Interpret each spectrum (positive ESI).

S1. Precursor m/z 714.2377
133.0283	61 = C8H5O2+
147.0439	60 = C9H7O2+
161.0232	437 = C9H5O3+
165.0546	71 = C9H9O3+
175.0387	165 = C10H7O3+
193.0494	999 = C10H9O4+
205.0493	92 = C11H9O4+
207.0650	941 = C11H11O4+
221.0443	525 = C11H9O5+
221.0781	111
233.0437	132
289.0490	131
317.0441	193
321.0750	52
335.0550	68 = C19H11O6+
345.0392	62
349.0703	267 = C20H13O6+
351.0863	83 = C20H15O6+
363.0865	64 = C21H15O6+
367.0807	375 = C20H15O7+
377.0649	513 = C21H13O7+
381.0990	45 = C21H17O7+
391.0807	48 = C22H15O7+
395.0756	684 = C21H15O8+
409.0914	291 = C22H17O8+
427.1018	451 = C22H19O9+
565.1136	48
583.1219	89
Call: C35H40NO15+; most likely C35H36O15 as [M+NH4]+. No structure assigned. It comes off at 5.1 min.

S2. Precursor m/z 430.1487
147.0439	157 = C9H7O2+
165.0546	77 = C9H9O3+
175.0389	420 = C10H7O3+
193.0495	414 = C10H9O4+
207.0651	999 = C11H11O4+
275.0699	89
303.0648	158 = C19H11O4+
307.0960	53 = C19H15O4+
331.0597	118 = C20H11O5+ (loss of C2H13NO3)
335.0909	156 = C20H15O5+ (loss of C2H9NO3)
353.1017	38
363.0859	288 = C21H15O6+ (loss of CH9NO2)
367.1173	30
381.0965	111 = C21H17O7+ (loss of CH7NO)
Call: The ion is C22H24NO8+. It comes off at 5.2 min.

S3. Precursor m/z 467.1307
201.0523	26 = C10H10NaO3+
214.0227	11
216.0758	29
229.0471	89 = C11H10NaO4+
230.0545	17
257.0409	22
260.0652	52 = C12H13NaO5+•
261.0731	106 = C12H14NaO5+
272.0646	17
313.0677	17
347.1258	28 = C20H20NaO4+
379.1513	190 = C21H24NaO5+ (loss of C2O4)
391.1147	192 = C21H20NaO6+ (loss of C2H4O3)
403.0791	24
423.1410	284 = C22H24NaO7+ (loss of CO2)
435.1047	338 = C22H20NaO8+ (loss of CH4O)
467.1310	999 = C23H24NaO9+ precursor
Call: C23H24NaO9+; most likely C23H24O9 as [M+Na]+. No structure assigned. It comes off at 5.1 min.

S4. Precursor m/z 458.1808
81.0705	55 = C6H9+
123.1169	50 = C9H15+
175.0387	74 = C10H7O3+
193.0498	81 = C10H9O4+
207.0650	315 = C11H11O4+
247.0752	67 = C17H11O2+
249.0777	118
275.0699	244
277.0853	31
303.0647	272
307.0961	172 = C19H15O4+
309.1122	38
331.0597	392
335.0911	706
337.1069	52 = C20H17O5+
351.1225	55 = C21H19O5+
353.1020	80 = C20H17O6+
363.0860	999 = C21H15O6+ (loss of C3H13NO2)
367.1174	136 = C21H19O6+ (loss of C3H9NO2)
381.0964	409 = C21H17O7+ (loss of C3H11NO)
395.1121	163 = C22H19O7+ (loss of C2H9NO)
Call: C24H28NO8+; most likely C24H24O8 as [M+NH4]+. No structure assigned. It comes off at 4.9 min.

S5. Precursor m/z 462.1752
175.0388	77 = C10H7O3+
193.0495	42 = C10H9O4+
207.0651	183 = C11H11O4+
275.0699	87
287.0698	31
291.1011	51
303.0647	145
307.0960	244
308.1038	32
317.0805	99 = C20H13O4+
319.0960	43 = C20H15O4+
323.1276	43 = C20H19O4+
335.0909	104 = C20H15O5+
363.0860	65 = C21H15O6+ (loss of C2H13NO3)
367.1172	35
395.1121	999 = C22H19O7+ (loss of CH9NO2)
Call: C23H28NO9+; most likely C23H24O9 as [M+NH4]+. No structure assigned. It comes off at 4.8 min.

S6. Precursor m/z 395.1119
189.0544	43 = C11H9O3+
191.0698	53 = C11H11O3+
191.0855	75 = C15H11+
203.0699	35
219.0804	235 = C16H11O+
235.1111	35
247.0752	334 = C17H11O2+
251.1051	32
275.0699	999 = C18H11O3+
276.0775	44
279.1012	107 = C18H15O3+
293.0804	80 = C18H13O4+
303.0649	656 = C19H11O4+ (loss of C3H8O3)
307.0961	590 = C19H15O4+ (loss of C3H4O3)
321.0753	31
323.1284	53 = C20H19O4+ (loss of C2O3)
331.0597	310 = C20H11O5+ (loss of C2H8O2)
335.0910	796 = C20H15O5+ (loss of C2H4O2)
363.0860	532 = C21H15O6+ (loss of CH4O)
367.1171	85 = C21H19O6+ (loss of CO)
395.1115	34 = C22H19O7+ precursor
Call: The ion is C22H19O7+. It comes off at 5.1 min.

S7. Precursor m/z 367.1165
191.0853	88 = C15H11+
192.0930	68
207.1166	47 = C16H15+
219.0801	256 = C16H11O+
220.0882	71
233.0596	41 = C16H9O2+
235.1115	120 = C17H15O+
247.0750	353 = C17H11O2+
248.0828	58
251.1064	41 = C17H15O2+
261.0543	60 = C17H9O3+
263.1064	84 = C18H15O2+
265.0850	34
275.0698	736 = C18H11O3+ (loss of C3H8O3)
276.0777	136 = C18H12O3+•
279.0653	31
279.1009	132
291.1010	62
293.0803	212
294.0881	101
303.0647	390 = C19H11O4+ (loss of C2H8O2)
307.0960	741 = C19H15O4+ (loss of C2H4O2)
308.1040	89
321.0755	36
323.1274	195 = C20H19O4+ (loss of CO2)
335.0909	999 = C20H15O5+ (loss of CH4O)
339.1219	32
367.1173	217 = C21H19O6+ precursor
Call: The ion is C21H19O6+. It comes off at 5.1 min.

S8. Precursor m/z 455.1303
177.0551	33
199.0365	202 = C10H8NaO3+
203.0681	95 = C10H12NaO3+
213.0523	46 = C11H10NaO3+
215.0319	75 = C10H8NaO4+
217.0471	116 = C10H10NaO4+
229.0478	74 = C11H10NaO4+
231.0626	546 = C11H12NaO4+
247.0575	999 = C11H12NaO5+
249.0732	83 = C11H14NaO5+
395.1133	30
423.0998	68
437.1187	43
455.1330	266 = C22H24NaO9+ precursor
Call: C22H24NaO9+; most likely C22H24O9 as [M+Na]+. No structure assigned. It comes off at 4.9 min.

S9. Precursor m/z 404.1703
93.0704	133 = C7H9+
105.0702	999 = C8H9+
121.0650	516 = C8H9O+
147.0442	66 = C9H7O2+
149.0597	728 = C9H9O2+
175.0390	203 = C10H7O3+
181.0857	101 = C10H13O3+
193.0495	217 = C10H9O4+
195.1169	122 = C15H15+
207.0651	649 = C11H11O4+
221.0801	64
221.0965	71 = C16H13O+
223.1116	135 = C16H15O+
249.0905	152
251.1064	126 = C17H15O2+
253.1222	153 = C17H17O2+
265.1222	90 = C18H17O2+
277.0862	99 = C18H13O3+
279.1015	61 = C18H15O3+
281.1169	447 = C18H17O3+
283.1328	263 = C18H19O3+
295.0963	244 = C18H15O4+
309.1120	184 = C19H17O4+ (loss of C2H9NO3)
311.1275	353 = C19H19O4+ (loss of C2H7NO3)
313.1432	176 = C19H21O4+ (loss of C2H5NO3)
323.0911	395 = C19H15O5+ (loss of C2H11NO2)
327.1220	66
355.1172	232 = C20H19O6+ (loss of CH7NO)
Call: Best ion formula, uncertain: C21H26NO7+. It comes off at 4.9 min.

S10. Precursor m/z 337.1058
178.0771	46
179.0856	93 = C14H11+
181.1009	109 = C14H13+
193.1012	203 = C15H13+
203.0700	963 = C12H11O3+
205.1011	71 = C16H13+
206.0719	58
209.0962	48 = C15H13O+
221.0960	502 = C16H13O+
231.0801	220 = C17H11O+
233.0957	162 = C17H13O+
249.0908	465 = C17H13O2+ (loss of C3H4O3)
259.0755	104 = C18H11O2+ (loss of C2H6O3)
261.0905	103 = C18H13O2+ (loss of C2H4O3)
277.0855	589 = C18H13O3+ (loss of C2H4O2)
277.9869	106
281.1173	72 = C18H17O3+ (loss of C2O2)
291.1014	144 = C19H15O3+ (loss of CH2O2)
293.1168	48 = C19H17O3+ (loss of CO2)
295.0963	45 = C18H15O4+ (loss of C2H2O)
305.0800	148
309.1117	999 = C19H17O4+ (loss of CO)
337.1060	275 = C20H17O5+ precursor
Call: The ion is C20H17O5+. May be an in-source fragment. It comes off at 4.8 min.

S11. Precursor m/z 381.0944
147.0439	109 = C9H7O2+
175.0389	190 = C10H7O3+
191.0699	85 = C11H11O3+
203.0700	430 = C12H11O3+
217.0492	93 = C12H9O4+
219.0805	146 = C16H11O+
247.0751	240 = C17H11O2+
249.0910	80 = C17H13O2+
261.0546	158 = C17H9O3+
261.0907	122 = C18H13O2+
265.0857	108 = C17H13O3+
275.0698	568 = C18H11O3+
277.0859	107 = C18H13O3+
289.0493	141
289.0857	167 = C19H13O3+ (loss of C2H4O4)
293.0805	250 = C18H13O4+ (loss of C3H4O3)
293.1168	186 = C19H17O3+ (loss of C2O4)
303.0648	999 = C19H11O4+ (loss of C2H6O3)
307.0955	254
321.0752	667 = C19H13O5+ (loss of C2H4O2)
321.1118	293
331.0598	485 = C20H11O5+ (loss of CH6O2)
335.0910	299 = C20H15O5+ (loss of CH2O2)
349.0691	227
349.1068	601
353.1013	118
363.0858	756 = C21H15O6+ (loss of H2O)
381.0956	173 = C21H17O7+ precursor
Call: The ion is C21H17O7+. It comes off at 5.0 min.

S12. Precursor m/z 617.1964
175.0389	101 = C10H7O3+
189.0539	84
191.0697	144 = C11H11O3+
193.0494	114 = C10H9O4+
199.0364	231 = C10H8NaO3+
203.0677	919 = C10H12NaO3+
204.0752	99
205.0494	465 = C11H9O4+
206.0570	320 = C11H10O4+•
207.0651	322 = C11H11O4+
229.0469	259 = C11H10NaO4+
231.0626	999 = C11H12NaO4+
319.0594	105 = C17H12NaO5+
333.0747	89 = C18H14NaO5+
335.0913	167 = C20H15O5+
347.0543	95 = C18H12NaO6+
349.1050	90 = C19H18NaO5+
351.0854	97 = C18H16NaO6+
361.0699	102 = C19H14NaO6+
364.1279	605 = C20H21NaO5+•
365.1364	538 = C20H22NaO5+
379.0795	152 = C19H16NaO7+
394.1032	120 = C20H19NaO7+•
409.1263	504 = C21H22NaO7+
412.1123	77
437.1201	192 = C22H22NaO8+
573.2089	435 = C31H34NaO9+ (loss of CO2)
617.1966	104 = C32H34NaO11+ precursor
Call: C32H34NaO11+; most likely C32H34O11 as [M+Na]+. No structure assigned. It comes off at 5.1 min.

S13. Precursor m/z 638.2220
147.0444	35
149.0597	290 = C9H9O2+
159.0440	68 = C10H7O2+
175.0388	89 = C10H7O3+
177.0546	916 = C10H9O3+
179.0703	49 = C10H11O3+
191.0702	999 = C11H11O3+
192.0781	40
193.0496	78 = C10H9O4+
207.0652	233 = C11H11O4+
209.0809	403 = C11H13O4+
261.0912	34
277.0852	86
289.0855	98 = C19H13O3+
305.0807	144 = C19H13O4+
309.1106	45
319.0948	38
333.0750	138
337.1064	142
347.0908	79 = C21H15O5+
365.1017	481 = C21H17O6+
379.1184	49 = C22H19O6+
383.1108	37
397.1284	140 = C22H21O7+
521.1230	44 = C31H21O8+
571.1563	37
Call: C33H36NO12+; most likely C33H32O12 as [M+NH4]+. No structure assigned. It comes off at 5.1 min.

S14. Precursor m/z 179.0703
79.0549	61 = C6H7+
91.0547	859 = C7H7+ (loss of C3H4O3)
93.0704	38 = C7H9+ (loss of C3H2O3)
105.0701	44 = C8H9+ (loss of C2H2O3)
108.0572	51
109.0651	49 = C7H9O+ (loss of C3H2O2)
119.0493	999 = C8H7O+ (loss of C2H4O2)
121.0650	43 = C8H9O+ (loss of C2H2O2)
123.0806	116 = C8H11O+ (loss of C2O2)
128.9508	67
136.0519	97
147.0440	872 = C9H7O2+ (loss of CH4O)
151.0755	571 = C9H11O2+ (loss of CO)
164.0467	169 = C9H8O3+•
165.0546	526 = C9H9O3+ (loss of CH2)
179.0704	913 = C10H11O3+ precursor
Call: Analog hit: IsoFerulic acid | COc1ccc(C=CC(=O)O)cc1O | [M+H-H2O]+ | delta +2.0157 | +H2. That gives C10H11O3+. Most simply two more hydrogens (a reduced form), position undetermined. The scaffold is a hypothesis. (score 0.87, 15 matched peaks). It comes off at 4.8 min.

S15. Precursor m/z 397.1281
159.0439	256 = C10H7O2+
175.0388	37
189.0545	87 = C11H9O3+
190.0625	39
191.0701	999 = C11H11O3+
207.0649	50 = C11H11O4+
249.0907	60 = C17H13O2+
259.0759	33
277.0856	101 = C18H13O3+
287.0700	38
289.0851	31
297.1117	65 = C18H17O4+
305.0799	113
309.1106	35
315.0648	30
319.0950	53
333.0751	84
337.1060	98
347.0909	89 = C21H15O5+ (loss of CH6O2)
365.1020	150 = C21H17O6+ (loss of CH4O)
397.1277	52 = C22H21O7+ precursor
Call: The ion is C22H21O7+. It comes off at 4.8 min.
Chance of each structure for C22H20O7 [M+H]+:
Preussomerin YT2, COC1CCC23Oc4cccc5c4C(Oc4ccc(O)c1c42)(O3)C(OC)CC5=O 0.13
COC(=O)C1=COC2OC3C(=Cc4ccc(C)c(OC)c4)C(=O)OC34C=CC1C24 0.03
not listed 0.84

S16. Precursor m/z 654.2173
147.0439	60 = C9H7O2+
175.0388	201 = C10H7O3+
193.0494	194 = C10H9O4+
207.0650	999 = C11H11O4+
363.0858	102 = C21H15O6+
381.0963	41 = C21H17O7+
Call: C33H36NO13+; most likely C33H32O13 as [M+NH4]+. No structure assigned. It comes off at 5.2 min.

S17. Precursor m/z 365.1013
105.0703	99 = C8H9+
133.0650	104 = C9H9O+
145.0650	53 = C10H9O+
161.0596	331 = C10H9O2+
163.0393	56 = C9H7O3+
191.0339	240 = C10H7O4+
193.1005	92
217.0500	57 = C12H9O4+
221.0963	250 = C16H13O+
231.0807	74 = C17H11O+
233.0956	144
249.0908	492 = C17H13O2+
259.0779	110
261.0910	157 = C18H13O2+
277.0857	988 = C18H13O3+ (loss of C3H4O3)
287.0702	157 = C19H11O3+ (loss of C2H6O3)
289.0853	196
304.0715	56
305.0803	979 = C19H13O4+ (loss of C2H4O2)
309.1120	207 = C19H17O4+ (loss of C2O2)
315.0648	205 = C20H11O4+ (loss of CH6O2)
319.0950	78
323.0907	66
333.0753	583 = C20H13O5+ (loss of CH4O)
337.1064	431
347.0907	144
351.0865	162 = C20H15O6+ (loss of CH2)
365.1014	999 = C21H17O6+ precursor
Call: The ion is C21H17O6+. It comes off at 5.2 min.

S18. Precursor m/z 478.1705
147.0439	74 = C9H7O2+
165.0545	32
175.0389	250 = C10H7O3+
193.0495	250 = C10H9O4+
207.0650	999 = C11H11O4+
Call: Best ion formula, uncertain: C23H28NO10+. It comes off at 4.8 min.

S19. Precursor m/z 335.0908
191.0854	95 = C15H11+
219.0803	172 = C16H11O+
247.0752	212 = C17H11O2+ (loss of C3H4O3)
251.1060	40
275.0700	999 = C18H11O3+ (loss of C2H4O2)
279.1012	87 = C18H15O3+ (loss of C2O2)
293.0801	55
303.0649	151 = C19H11O4+ (loss of CH4O)
307.0961	358 = C19H15O4+ (loss of CO)
335.0911	441 = C20H15O5+ precursor
Call: The ion is C20H15O5+. It comes off at 5.1 min.

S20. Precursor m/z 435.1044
199.0364	47 = C10H8NaO3+
207.0650	60 = C11H11O4+
208.0682	59
227.0312	78 = C11H8NaO4+
228.0390	378 = C11H9NaO4+•
229.0469	999 = C11H10NaO4+
230.0546	157 = C11H11NaO4+•
231.0625	211 = C11H12NaO4+
247.0567	31
391.1143	78
403.0782	99 = C21H16NaO7+ (loss of CH4O)
435.1045	303 = C22H20NaO8+ precursor
Call: The ion is C22H20NaO8+. It comes off at 5.0 min.

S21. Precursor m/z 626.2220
147.0440	113 = C9H7O2+
149.0599	81 = C9H9O2+
165.0546	43 = C9H9O3+
175.0388	266 = C10H7O3+
177.0546	42 = C10H9O3+
179.0702	80 = C10H11O3+
191.0707	41 = C11H11O3+
193.0495	294 = C10H9O4+
205.0494	68 = C11H9O4+
207.0651	999 = C11H11O4+
249.0903	52
265.0849	52
277.0852	48
293.0802	78
307.0956	113
321.0739	46
325.1072	99 = C19H17O5+
335.0905	91
353.1018	198 = C20H17O6+
385.1273	174
420.1140	40 = C16H22NO12+
453.1329	41
481.1277	41 = C29H21O7+
509.1215	41
513.1523	38
541.1468	52
559.1569	45
582.1812	90
Call: C32H36NO12+; most likely C32H32O12 as [M+NH4]+. No structure assigned. It comes off at 5.0 min.

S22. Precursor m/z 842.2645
159.0435	117 = C10H7O2+
175.0388	140 = C10H7O3+
189.0546	131 = C11H9O3+
190.0624	122 = C11H10O3+•
191.0702	999 = C11H11O3+
205.0497	184 = C11H9O4+
207.0653	309 = C11H11O4+
275.0699	96 = C18H11O3+
303.0643	113
307.0961	195 = C19H15O4+
331.0586	87
333.0763	104 = C20H13O5+
335.0911	725 = C20H15O5+
337.1071	151 = C20H17O5+
347.0927	102 = C21H15O5+
353.1022	146 = C20H17O6+
363.0866	318 = C21H15O6+
365.1024	264 = C21H17O6+
367.1178	162 = C21H19O6+
379.0762	91
381.0962	118 = C21H17O7+
395.1126	243 = C22H19O7+
412.1153	128 = C22H20O8+•
437.1384	110 = C28H21O5+
465.1335	214 = C29H21O6+
493.1267	146
497.1594	150 = C30H25O7+
525.1557	209 = C31H25O8+
Call: The ion is C44H44NO16+. This ion alone may not settle the call. It comes off at 5.2 min.

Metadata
Source: Stachytarpheta cayennensis
Instrument: Q Exactive
Method: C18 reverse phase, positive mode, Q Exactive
Latitude and longitude as deposited: 21.64 N, 158.05 W
Material: plant
Extract: methanol-water (4:1)
Study: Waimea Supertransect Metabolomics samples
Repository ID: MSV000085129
